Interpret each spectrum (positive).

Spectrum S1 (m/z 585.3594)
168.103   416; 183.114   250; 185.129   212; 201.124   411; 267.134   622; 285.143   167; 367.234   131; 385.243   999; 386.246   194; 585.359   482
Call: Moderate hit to dehydroxynocardamine, O=C1CCC(=O)NCCCCCN(O)C(=O)CCC(=O)NCCCCCN(O)C(=O)CCC(=O)NCCCCCN1; C27H48N6O8 as [M+H]+. The formula is firmer than the structure. Retention 5.4 min.
Assigned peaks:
168.103 C9H14NO2+
183.114 C9H15N2O2+
185.129 C9H17N2O2+
201.124 C9H17N2O3+
585.359 C27H49N6O8+ precursor

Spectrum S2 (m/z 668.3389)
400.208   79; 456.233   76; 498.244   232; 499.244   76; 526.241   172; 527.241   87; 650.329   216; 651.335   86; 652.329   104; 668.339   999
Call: Best formula C36H44F3N5O4 as [M+H]+; not identified further. Retention 8.9 min.
Assigned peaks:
650.329 C36H43F3N5O3+ (H2O lost)
668.339 C36H45F3N5O4+ precursor

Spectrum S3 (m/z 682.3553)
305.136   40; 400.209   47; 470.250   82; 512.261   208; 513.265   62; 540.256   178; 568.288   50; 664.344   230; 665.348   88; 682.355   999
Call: Likely formula C36H53NO10 ([M+Na]+, ion C36H53NNaO10+). Confidence 0.96. Retention 8.9 min.
Candidates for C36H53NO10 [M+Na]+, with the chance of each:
0.47 CC=CC=CC1OC(O)(C(CC)C(=O)NCC=CC=C(C)C(OC)C(C)C2CC(O)C(C=CC=CC=CC(=O)O)O2)CC(O)C1(C)O
0.20 CC=CC=CC1OC(O)(C(CC)C(=O)NCC=CC(C)=CC(OC)C(C)C2CC(O)C(C=CC=CC=CC(=O)O)O2)CC(O)C1(C)O
0.33 something else
Assigned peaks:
664.344 C36H51NNaO9+ (H2O lost)
682.355 C36H53NNaO10+ precursor

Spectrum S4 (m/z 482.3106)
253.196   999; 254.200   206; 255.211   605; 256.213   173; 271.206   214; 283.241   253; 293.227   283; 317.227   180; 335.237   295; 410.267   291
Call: Composition C26H44NO7+; not identified further. Confidence 0.99. Retention 9.0 min.
Assigned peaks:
253.196 C19H25+
255.211 C19H27+
271.206 C19H27O+
283.241 C21H31+
317.227 C24H29+
335.237 C24H31O+

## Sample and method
Organism: Streptomyces
MS platform: Bruker maXis ESI Quadrupole TOF
Preparation in this study: Strains grown on YPM agar up to 14 days; agar cores extracted with MeOH, SPE (Evolute ABN), C18 UPLC with water/MeOH 0.1% formic acid gradient, Bruker maXis Q-TOF positive ESI, m/z 150-1550.
Material: agar culture extract
Medium: YPM agar
Extract: methanol, solid phase extraction
Repository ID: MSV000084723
